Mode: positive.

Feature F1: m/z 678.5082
57.070 100.0 <C4H9+>; 69.068 16.1 <C5H9+>; 71.086 71.6 <C5H11+>; 81.069 58.8 <C6H9+>; 83.086 61.5 <C6H11+>; 85.100 38.1 <C6H13+>; 95.084 70.2 <C7H11+>; 97.104 55.9; 111.119 16.3; 137.124 16.6; 151.144 24.7; 188.084 19.5; 282.282 3.4; 291.225 18.9; 299.260 13.1 <C18H35O3+>; 313.262 35.0; 537.489 57.2 <C34H65O4+>; 538.365 4.9
Fragments are those of a phosphatidylethanolamine. Mass fits PE 31:0, C36H72NO8P, as [M+H]+. RT 28.9 min.

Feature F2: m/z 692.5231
57.070 100.0 <C4H9+>; 69.040 9.4; 69.070 24.5 <C5H9+>; 70.074 12.3; 71.086 72.5 <C5H11+>; 81.070 33.7 <C6H9+>; 83.085 14.1 <C6H11+>; 85.101 32.0 <C6H13+>; 85.978 2.8; 87.041 32.7; 95.085 55.8 <C7H11+>; 97.105 40.5; 109.101 23.8 <C8H13+>; 151.153 3.5; 299.262 16.3; 325.243 3.8; 551.512 16.5; 552.050 5.0
Ion formula C37H75NO8P+; adduct and structure open. RT 27.6 min.

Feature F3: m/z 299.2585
57.070 100.0 <C4H9+>; 67.049 15.3; 69.069 87.9 <C5H9+>; 71.085 7.6 <C5H11+>; 75.040 7.2; 81.067 53.0; 85.100 34.3 <C6H13+>; 95.085 75.4 <C7H11+>; 99.113 4.1; 109.099 17.0; 265.011 8.1
Ion formula C18H35O3+; adduct and structure open. Possibly formed in the source. RT 27.9 min.

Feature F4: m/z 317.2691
55.056 17.2 <C4H7+>; 57.069 64.4 <C4H9+>; 69.068 11.2; 71.084 100.0 <C5H11+>; 81.066 36.2; 83.081 10.3; 84.013 2.7; 85.102 2.7; 93.906 8.3; 95.083 77.2; 97.100 36.2 <C7H13+>; 109.098 19.8; 111.052 7.1; 121.105 13.3; 130.060 5.4; 151.157 11.8; 299.249 8.4
C18H37O4+; most likely C18H36O4 as [M+H]+. No structure assigned. RT 27.8 min.

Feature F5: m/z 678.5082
57.071 100.0 <C4H9+>; 67.050 18.8; 71.085 78.1 <C5H11+>; 81.071 30.1 <C6H9+>; 83.086 10.5 <C6H11+>; 85.097 33.3; 95.085 52.3 <C7H11+>; 97.100 36.0 <C7H13+>; 99.038 6.3; 103.073 12.6; 109.100 45.7 <C8H13+>; 137.127 25.3; 145.116 8.1; 151.144 3.1; 165.167 2.1; 268.263 14.2 <C17H34NO+>; 378.315 15.8 <C20H45NO3P+>; 398.248 2.5; 537.491 35.4 <C34H65O4+>; 538.461 3.4; 660.619 12.5
Level 3: PE 31:0 | C36H72NO8P | [M+H]+. RT 28.9 min.

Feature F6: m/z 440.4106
57.070 34.2 <C4H9+>; 62.061 3.9; 69.070 18.3 <C5H9+>; 85.061 3.5; 95.082 33.3; 102.089 11.0; 123.115 11.6 <C9H15+>; 283.262 100.0 <C18H35O2+>; 284.177 2.3; 300.293 14.7; 340.324 56.2 <C21H42NO2+>; 385.140 2.9
C27H54NO3+; most likely C27H53NO3 as [M+H]+. No structure assigned. RT 28.7 min.
Chance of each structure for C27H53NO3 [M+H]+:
- CCCCCCCCCCCCCCCC(=O)OCCN1C(C)(C)CC(O)CC1(C)C (in silico), p=20%
- not listed, p=80%

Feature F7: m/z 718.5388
57.068 8.8 <C4H9+>; 67.054 12.8 <C5H7+>; 69.073 18.3; 71.087 21.0 <C5H11+>; 81.071 51.6 <C6H9+>; 83.086 60.0 <C6H11+>; 95.082 100.0; 97.097 9.2; 109.101 78.1 <C8H13+>; 121.098 21.8; 123.115 43.0 <C9H15+>; 125.130 21.8; 135.112 7.3; 137.097 19.9 <C9H13O+>; 137.128 35.0; 205.195 38.0 <C15H25+>; 309.756 7.1; 339.292 48.3; 468.735 14.1; 577.519 69.8 <C37H69O4+>
Level 3: PE 34:1 | C39H76NO8P | [M+H]+. Sum composition; the individual chains are not resolved. RT 28.1 min.

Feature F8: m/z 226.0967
85.062 16.7; 107.048 100.0 <C7H7O+>; 120.054 45.7 <C6H6N3+>; 139.968 2.0; 147.113 3.0; 154.061 9.3; 183.067 9.8; 226.097 23.5 <precursor>
[M+H]+ of C13H11N3O: Drometrizole, Cc1ccc(O)c(-n2nc3ccccc3n2)c1. Likely class: Azoles. RT 27.1 min.
Chance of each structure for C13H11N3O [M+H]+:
- Drometrizole, Cc1ccc(O)c(-n2nc3ccccc3n2)c1, p=92%
- not listed, p=8%

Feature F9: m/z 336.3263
55.051 18.8; 57.071 5.1 <C4H9+>; 67.056 18.6; 69.037 3.9; 69.070 100.0 <C5H9+>; 71.084 5.8 <C5H11+>; 81.069 22.1 <C6H9+>; 83.084 26.7 <C6H11+>; 89.057 20.9; 93.071 24.0 <C7H9+>; 95.083 39.4; 97.063 7.5 <C6H9O+>; 97.102 19.0 <C7H13+>; 109.101 25.5 <C8H13+>; 119.083 14.3; 131.077 7.8; 189.161 14.6; 202.097 8.9; 221.198 3.1
Ion formula C22H42NO+; adduct and structure open. RT 28.0 min.

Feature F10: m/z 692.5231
55.052 15.8 <C4H7+>; 57.067 47.5; 59.046 7.2; 67.054 68.5 <C5H7+>; 69.070 55.1 <C5H9+>; 71.084 22.4 <C5H11+>; 81.067 22.3; 82.069 5.8; 95.083 100.0; 97.097 25.2; 109.096 21.3; 121.066 21.8 <C8H9O+>; 151.151 30.5; 180.034 15.2; 551.496 31.3; 553.681 3.8; 587.972 8.0
PE 32:0, C37H74NO8P, [M+H]+; phosphatidylethanolamine by its class-specific fragments. RT 27.8 min.

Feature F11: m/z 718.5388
55.053 19.3 <C4H7+>; 57.071 88.7 <C4H9+>; 67.050 26.7; 71.084 50.8 <C5H11+>; 79.054 19.8 <C6H7+>; 82.075 17.5; 83.086 65.8 <C6H11+>; 84.086 49.4; 85.102 31.9 <C6H13+>; 93.070 35.3 <C7H9+>; 95.085 100.0 <C7H11+>; 97.100 30.7 <C7H13+>; 111.120 23.9; 123.111 12.2; 135.115 59.5 <C10H15+>; 244.002 12.4; 268.273 3.6; 282.296 6.0; 311.256 8.5 <C19H35O3+>; 577.522 22.1 <C37H69O4+>
Ion formula C39H77NO8P+; adduct and structure open. Likely class: Glycerophospholipids. RT 28.4 min.

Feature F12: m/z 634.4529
57.067 13.4; 71.084 42.1 <C5H11+>; 73.065 2.1; 85.101 41.4 <C6H13+>; 89.059 100.0 <C4H9O2+>; 107.083 27.1; 133.085 35.5 <C6H13O3+>; 135.113 3.5; 147.075 3.7; 149.131 15.8 <C11H17+>; 159.080 9.1 <C11H11O+>; 237.912 5.8; 247.210 16.2; 247.852 2.5; 291.235 45.5
Nonoxynol-9, CCCCCCCCCc1ccc(OCCOCCOCCOCCOCCOCCOCCOCCOCCO)cc1 or a close isomer (C33H60O10, [M+NH4]+). RT 27.4 min.
Chance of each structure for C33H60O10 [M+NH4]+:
- Nonoxynol-9, CCCCCCCCCc1ccc(OCCOCCOCCOCCOCCOCCOCCOCCOCCO)cc1, p=33%
- CCCCCCC(C)(C)c1ccc(OCCOCCOCCOCCOCCOCCOCCOCCOCCO)cc1, p=8%
- CCC(C)CC(C)(CC)c1ccc(OCCOCCOCCOCCOCCOCCOCCOCCOCCO)cc1, p=6%
- CCC(C)CCC(CC)c1ccc(OCCOCCOCCOCCOCCOCCOCCOCCOCCO)cc1, p=6%
- not listed, p=47%

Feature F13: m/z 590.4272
57.071 38.7 <C4H9+>; 69.064 16.2; 71.088 54.2; 85.100 39.6 <C6H13+>; 87.044 36.1 <C4H7O2+>; 88.043 4.4; 89.061 100.0; 91.055 13.5 <C7H7+>; 121.063 51.5 <C8H9O+>; 133.088 71.8; 135.077 22.0; 147.082 15.6; 149.094 19.4 <C10H13O+>; 165.094 5.3; 177.120 3.2; 221.130 7.8 <C17H17+>; 247.207 50.0 <C17H27O+>; 291.230 11.6 <C19H31O2+>; 291.335 2.1; 369.090 11.7
Ion formula C31H60NO9+; adduct and structure open. Likely class: Phenol ethers. RT 27.5 min.

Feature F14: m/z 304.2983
55.050 3.1; 58.067 35.8; 85.110 2.6; 91.054 100.0 <C7H7+>; 97.101 8.1 <C7H13+>; 106.076 5.4; 160.139 2.1; 179.859 3.1; 212.238 43.7 <C14H30N+ (loss of C7H8)>
Benzododecinium, CCCCCCCCCCCC[N+](C)(C)Cc1ccccc1 or a close isomer (C21H38N, [M]+). RT 27.5 min.
Chance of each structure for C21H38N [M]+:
- Benzododecinium, CCCCCCCCCCCC[N+](C)(C)Cc1ccccc1, p=96%
- not listed, p=4%

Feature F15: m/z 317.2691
55.055 36.9 <C4H7+>; 57.034 25.0 <C3H5O+>; 57.068 100.0 <C4H9+>; 67.054 10.7 <C5H7+>; 67.883 4.1; 69.066 9.2; 71.085 27.4 <C5H11+>; 85.101 23.8 <C6H13+>; 95.081 13.3; 99.075 12.3
C18H37O4+; most likely C18H36O4 as [M+H]+. No structure assigned. RT 28.0 min.

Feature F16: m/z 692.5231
57.071 100.0 <C4H9+>; 67.049 7.9; 69.072 42.5; 71.089 3.9; 81.066 19.7; 83.079 5.3; 85.102 74.0 <C6H13+>; 95.084 9.8 <C7H11+>; 96.905 4.1; 97.100 38.2 <C7H13+>; 98.105 41.2; 109.104 36.2; 121.096 10.8; 123.115 19.6 <C9H15+>; 135.117 16.4 <C10H15+>; 221.223 37.3; 268.268 73.3; 285.329 11.7; 464.046 7.6; 550.490 46.1 <C31H69NO4P+>; 551.481 18.5 <C31H68O5P+>
Ion formula C37H75NO8P+; adduct and structure open. RT 27.5 min.

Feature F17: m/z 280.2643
69.068 44.4 <C5H9+>; 79.052 24.9 <C6H7+>; 81.070 100.0 <C6H9+>; 83.085 15.7 <C6H11+>; 93.068 26.9; 95.088 59.4; 97.102 20.0 <C7H13+>; 100.075 8.3 <C5H10NO+>; 107.085 3.8; 121.102 21.6 <C9H13+>; 123.078 11.9; 126.091 2.7; 128.104 38.7; 137.128 11.9; 149.127 48.7; 175.145 14.2
Ion formula C18H34NO+; adduct and structure open. RT 28.2 min.

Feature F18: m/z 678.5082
57.070 38.0 <C4H9+>; 67.054 36.9 <C5H7+>; 71.086 24.4 <C5H11+>; 79.055 26.0 <C6H7+>; 81.068 28.6; 83.055 22.5; 83.081 10.9; 85.060 8.3; 95.083 27.2; 109.100 100.0 <C8H13+>; 121.019 41.1; 147.115 9.9 <C11H15+>; 175.014 78.8 <C6H8O4P+>; 184.067 22.5; 239.043 17.4; 268.264 12.7 <C17H34NO+>; 299.258 15.5 <C18H35O3+>; 301.739 6.2; 337.013 27.4; 353.263 9.2; 393.086 22.8; 413.062 9.1; 414.045 7.2; 469.128 12.5; 525.174 37.9; 537.485 78.6 <C34H65O4+>; 538.504 15.5; 581.245 63.0
Fragments are those of a phosphatidylethanolamine. Mass fits PE 31:0, C36H72NO8P, as [M+H]+. RT 28.7 min.

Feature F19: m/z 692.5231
57.068 100.0 <C4H9+>; 70.073 26.9; 71.087 54.9 <C5H11+>; 79.054 25.5 <C6H7+>; 81.060 2.2; 83.084 82.5 <C6H11+>; 86.111 3.4; 95.082 29.9; 97.102 75.6 <C7H13+>; 109.096 21.4; 111.112 8.4; 123.115 7.7 <C9H15+>; 151.148 32.1 <C11H19+>; 186.060 26.5; 238.209 16.4; 268.261 13.0 <C17H34NO+>; 296.298 7.3; 515.318 2.9; 551.498 48.9; 638.921 4.0
phosphatidylethanolamine; PE 32:0; C37H74NO8P; [M+H]+. RT 28.4 min.

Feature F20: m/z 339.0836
55.055 7.4; 70.992 7.4; 100.022 5.7 <C4H6NS+>; 108.076 8.6; 114.035 4.3; 120.045 6.7 <C7H6NO+>; 132.041 3.0; 136.123 13.9; 158.062 4.4 <C7H12NOS+>; 160.041 100.0 <C6H10NO2S+>; 161.016 3.9; 161.042 7.4; 180.049 20.9; 186.059 32.3 <C8H12NO2S+>; 188.186 2.7; 190.038 37.6; 331.921 5.4; 339.086 6.7 <precursor>
Formula C15H18N2O3S2, ion [M+H]+. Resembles Pyochelin Methyl Ester (COC(=O)C1CSC(C2CSC(c3ccccc3O)=N2)N1C) but not peak for peak; possibly an isomer. Belongs to Carboxylic acids and derivatives. RT 27.5 min.

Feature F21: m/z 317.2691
55.057 4.1; 57.035 30.4 <C3H5O+>; 57.071 87.8 <C4H9+>; 67.054 20.9 <C5H7+>; 69.069 92.1 <C5H9+>; 71.084 84.2 <C5H11+>; 81.069 27.7 <C6H9+>; 83.090 14.7; 85.098 67.3; 95.086 100.0 <C7H11+>; 111.114 15.3; 117.091 16.9; 135.116 30.6 <C10H15+>; 153.128 8.8; 299.297 17.7
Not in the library, but it fragments like MG 18:0 offset by -42.0470 = -C3H6. That gives C18H36O4 ([M+H]+). Suggests C3H6 fewer (shorter chain). The formula is firmer than the structure. RT 27.9 min.

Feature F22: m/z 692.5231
57.069 91.0 <C4H9+>; 69.068 100.0 <C5H9+>; 81.074 17.0; 83.087 43.6 <C6H11+>; 85.100 29.3 <C6H13+>; 95.086 29.9 <C7H11+>; 97.100 52.2 <C7H13+>; 99.114 16.8; 110.108 22.3; 111.117 12.7 <C8H15+>; 123.120 53.4; 131.090 23.6; 137.131 6.6 <C10H17+>; 282.271 28.4; 551.506 65.1 <C35H67O4+>; 656.535 6.8
phosphatidylethanolamine; PE 32:0; C37H74NO8P; [M+H]+. RT 28.0 min.

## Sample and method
Source: Streptomyces sp.
MS platform: 6530A Q-TOF LC/MS
Sample: latitude and longitude as deposited: 18.06 N, 89.48 W
Study: Mexican Actinobacterial Isolates
Tags: Streptomyces, Nocardia, Natural products
